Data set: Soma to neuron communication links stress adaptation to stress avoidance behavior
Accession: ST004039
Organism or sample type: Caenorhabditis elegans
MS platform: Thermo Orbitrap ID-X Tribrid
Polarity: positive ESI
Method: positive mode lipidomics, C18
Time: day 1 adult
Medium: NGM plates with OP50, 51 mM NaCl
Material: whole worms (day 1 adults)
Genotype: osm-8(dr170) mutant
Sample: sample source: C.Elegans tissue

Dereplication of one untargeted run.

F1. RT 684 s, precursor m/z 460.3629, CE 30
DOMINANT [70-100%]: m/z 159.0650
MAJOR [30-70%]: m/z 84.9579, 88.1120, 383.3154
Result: Peaks explained: 383.3154 C23H43O4+, 159.0650 C7H11O4+. Ion formula C25H50NO6+; adduct and structure open. Confidence 0.96.

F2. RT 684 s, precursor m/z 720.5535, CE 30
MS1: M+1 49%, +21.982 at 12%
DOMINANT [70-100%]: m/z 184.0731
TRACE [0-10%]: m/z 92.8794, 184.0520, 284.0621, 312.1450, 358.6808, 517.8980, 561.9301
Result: [M+H]+ of PC 31:0, C39H78NO8P (rule-based lipid annotation). Only the total of carbons and double bonds is known.

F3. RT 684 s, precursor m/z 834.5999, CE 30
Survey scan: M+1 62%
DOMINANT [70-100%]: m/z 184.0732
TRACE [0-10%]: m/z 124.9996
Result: Ion C48H85NO8P+, likely [M+H]+ of C48H84NO8P; structure open. Class: Glycerophospholipids. Confidence 0.99.

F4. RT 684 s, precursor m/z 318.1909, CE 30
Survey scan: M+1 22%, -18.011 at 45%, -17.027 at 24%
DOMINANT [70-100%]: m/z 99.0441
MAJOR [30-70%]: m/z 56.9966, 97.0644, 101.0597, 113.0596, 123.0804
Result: Assigned ions: 123.0804 C8H11O+, 113.0596 C6H9O2+, 101.0597 C5H9O2+, 99.0441 C5H7O2+. Best ion formula, uncertain: C15H28NO6+. Confidence 0.87.

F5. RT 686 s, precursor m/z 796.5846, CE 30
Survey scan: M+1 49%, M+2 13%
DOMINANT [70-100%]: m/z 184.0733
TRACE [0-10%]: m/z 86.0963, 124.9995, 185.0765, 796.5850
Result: Best ion formula, uncertain: C45H83NO8P+.

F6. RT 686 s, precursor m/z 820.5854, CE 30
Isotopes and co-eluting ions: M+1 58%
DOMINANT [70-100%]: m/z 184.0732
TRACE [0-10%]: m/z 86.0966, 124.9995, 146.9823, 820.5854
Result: Ion C47H83NO8P+, likely [M+H]+ of C47H82NO8P; structure open. Class: Glycerophospholipids. Confidence 0.96.

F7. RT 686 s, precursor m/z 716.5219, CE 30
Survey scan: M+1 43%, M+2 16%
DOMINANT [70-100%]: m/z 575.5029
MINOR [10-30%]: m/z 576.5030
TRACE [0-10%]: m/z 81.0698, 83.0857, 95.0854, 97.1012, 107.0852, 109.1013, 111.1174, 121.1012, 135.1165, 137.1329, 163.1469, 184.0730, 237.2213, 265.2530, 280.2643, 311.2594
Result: Peaks explained: 575.5029 C37H67O4+, 121.1012 C9H13+, 95.0854 C7H11+, 81.0698 C6H9+. [M+H]+ of PE 34:2, C39H74NO8P (rule-based lipid annotation). Sum composition; the individual chains are not resolved.

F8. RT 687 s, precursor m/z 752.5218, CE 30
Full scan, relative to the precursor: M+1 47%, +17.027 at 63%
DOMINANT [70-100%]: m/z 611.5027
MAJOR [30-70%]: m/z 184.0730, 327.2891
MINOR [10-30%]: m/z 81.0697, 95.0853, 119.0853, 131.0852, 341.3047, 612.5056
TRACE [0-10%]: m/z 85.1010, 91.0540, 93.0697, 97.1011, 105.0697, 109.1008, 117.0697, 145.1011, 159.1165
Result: Peaks explained: 611.5027 C40H67O4+, 341.3047 C21H41O3+, 327.2891 C20H39O3+, 184.0730 C5H15NO4P+, 131.0852 C10H11+, 95.0853 C7H11+. Ion formula C42H75NO8P+; adduct and structure open. Class: Glycerophospholipids. Confidence 1.00.

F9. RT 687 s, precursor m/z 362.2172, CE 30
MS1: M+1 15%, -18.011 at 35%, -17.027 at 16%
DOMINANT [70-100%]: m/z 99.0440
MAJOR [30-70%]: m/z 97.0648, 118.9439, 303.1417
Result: Fragments: 99.0440 C5H7O2+, 97.0648 C6H9O+. Ion formula C17H32NO7+; adduct and structure open. Confidence 0.95.
Structure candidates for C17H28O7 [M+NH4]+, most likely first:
- [6-oxo-6-(2-prop-2-enoyloxyethoxy)hexyl] 6-hydroxyhexanoate, C=CC(=O)OCCOC(=O)CCCCCOC(=O)CCCCCO (0.30)
- something else (0.70)

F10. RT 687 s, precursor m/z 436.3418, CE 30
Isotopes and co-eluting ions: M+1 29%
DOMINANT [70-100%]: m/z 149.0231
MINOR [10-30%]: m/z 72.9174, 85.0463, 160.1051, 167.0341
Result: Peaks explained: 167.0341 C8H7O4+, 149.0231 C8H5O3+. Ion formula C26H46NO4+; adduct and structure open. Class: Benzene and substituted derivatives. Confidence 0.96.
Structure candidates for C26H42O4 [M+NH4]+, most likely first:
- Dinonyl phthalate, CCCCCCCCCOC(=O)c1ccccc1C(=O)OCCCCCCCCC (0.13)
- 2-octadecoxycarbonylbenzoic acid, CCCCCCCCCCCCCCCCCCOC(=O)c1ccccc1C(=O)O (0.06)
- Octyl decyl phthalate, CCCCCCCCCCOC(=O)c1ccccc1C(=O)OCCCCCCCC (0.05)
- 2-(16-methylheptadecan-7-yloxycarbonyl)benzoic acid, CCCCCCC(CCCCCCCCC(C)C)OC(=O)c1ccccc1C(=O)O (0.03)
- something else (0.73)

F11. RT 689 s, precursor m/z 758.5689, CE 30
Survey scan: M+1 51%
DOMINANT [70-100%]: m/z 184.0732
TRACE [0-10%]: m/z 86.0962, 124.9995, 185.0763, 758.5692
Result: Lipid PC 34:2 (C42H80NO8P, [M+H]+); chains and positions are not fixed. Confidence 0.99.

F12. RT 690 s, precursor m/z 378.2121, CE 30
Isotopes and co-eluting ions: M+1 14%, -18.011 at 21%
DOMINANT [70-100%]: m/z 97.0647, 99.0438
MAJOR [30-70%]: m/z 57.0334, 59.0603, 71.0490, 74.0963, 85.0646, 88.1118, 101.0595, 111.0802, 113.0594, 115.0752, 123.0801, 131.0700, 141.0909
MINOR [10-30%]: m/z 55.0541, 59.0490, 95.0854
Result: Peaks explained: 113.0594 C6H9O2+, 101.0595 C5H9O2+, 99.0438 C5H7O2+, 97.0647 C6H9O+. Ion formula C17H32NO8+; adduct and structure open. Confidence 0.95.

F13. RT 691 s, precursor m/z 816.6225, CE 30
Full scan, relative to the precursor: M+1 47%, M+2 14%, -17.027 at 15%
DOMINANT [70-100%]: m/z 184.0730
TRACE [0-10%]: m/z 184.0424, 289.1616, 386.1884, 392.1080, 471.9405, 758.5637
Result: Not annotated.

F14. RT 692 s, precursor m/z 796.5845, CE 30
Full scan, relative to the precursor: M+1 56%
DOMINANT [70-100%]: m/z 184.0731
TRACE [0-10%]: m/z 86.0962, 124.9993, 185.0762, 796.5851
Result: Best ion formula, uncertain: C45H83NO8P+.

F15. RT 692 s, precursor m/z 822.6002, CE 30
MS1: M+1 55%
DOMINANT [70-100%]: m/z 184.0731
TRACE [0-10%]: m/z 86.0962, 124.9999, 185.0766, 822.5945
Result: Best ion formula, uncertain: C47H85NO8P+.

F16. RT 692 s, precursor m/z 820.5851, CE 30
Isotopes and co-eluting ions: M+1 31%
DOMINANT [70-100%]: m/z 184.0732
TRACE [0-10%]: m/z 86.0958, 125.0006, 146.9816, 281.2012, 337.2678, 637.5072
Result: Ion C47H83NO8P+, likely [M+H]+ of C47H82NO8P; structure open. Class: Glycerophospholipids. Confidence 0.95.

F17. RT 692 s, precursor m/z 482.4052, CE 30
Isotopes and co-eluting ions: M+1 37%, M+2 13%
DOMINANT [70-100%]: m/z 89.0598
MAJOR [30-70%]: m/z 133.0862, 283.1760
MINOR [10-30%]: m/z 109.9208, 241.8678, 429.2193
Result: Ion C25H56NO7+, likely [M+NH4]+ of C25H52O7; structure open. Class: Organooxygen compounds. Confidence 0.95.
Structure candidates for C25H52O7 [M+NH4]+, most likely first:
- CCCCCCCCCCCCCOCCOCCOCCOCCOCCOCCO (0.30)
- CCCCCCCCCCCC(C)OCCOCCOCCOCCOCCOCCO (in silico) (0.04)
- CC(C)CCCCCCCCCCOCCOCCOCCOCCOCCOCCO (0.03)
- something else (0.63)

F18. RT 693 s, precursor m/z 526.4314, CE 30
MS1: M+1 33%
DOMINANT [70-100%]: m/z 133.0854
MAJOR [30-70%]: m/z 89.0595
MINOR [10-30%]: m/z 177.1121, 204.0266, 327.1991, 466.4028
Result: Ion C27H60NO8+, likely [M+NH4]+ of C27H56O8; structure open. Class: Organooxygen compounds. Confidence 0.96.
Structure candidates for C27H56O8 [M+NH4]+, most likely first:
- CCCCCCCCCCCCCOCCOCCOCCOCCOCCOCCOCCO (0.19)
- CCCCCCCCCCCC(C)OCCOCCOCCOCCOCCOCCOCCO (in silico) (0.10)
- something else (0.71)

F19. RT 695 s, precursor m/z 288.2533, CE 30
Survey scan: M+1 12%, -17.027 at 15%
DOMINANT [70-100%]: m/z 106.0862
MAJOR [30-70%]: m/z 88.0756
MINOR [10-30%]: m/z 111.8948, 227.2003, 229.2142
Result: Fragment formulas: 227.2003 C14H27O2+, 106.0862 C4H12NO2+, 88.0756 C4H10NO+. [M+H]+ of C16H33NO3: Lauryl diethanolamide, CCCCCCCCCCCC(=O)N(CCO)CCO, or an isomer much like it. Class: Fatty Acyls. Confidence 0.97.
Structure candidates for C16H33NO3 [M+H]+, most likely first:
- Lauryl diethanolamide, CCCCCCCCCCCC(=O)N(CCO)CCO (0.16)
- something else (0.84)

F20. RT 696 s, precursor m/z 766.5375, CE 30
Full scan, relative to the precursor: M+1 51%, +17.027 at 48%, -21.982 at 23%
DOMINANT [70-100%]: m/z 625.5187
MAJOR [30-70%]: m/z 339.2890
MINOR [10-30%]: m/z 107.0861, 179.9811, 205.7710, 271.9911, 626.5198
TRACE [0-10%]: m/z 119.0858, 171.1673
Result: Fragments: 625.5187 C41H69O4+, 339.2890 C21H39O3+, 119.0858 C9H11+, 107.0861 C8H11+. Level 3: PE 38:5 | C43H76NO8P | [M+H]+.
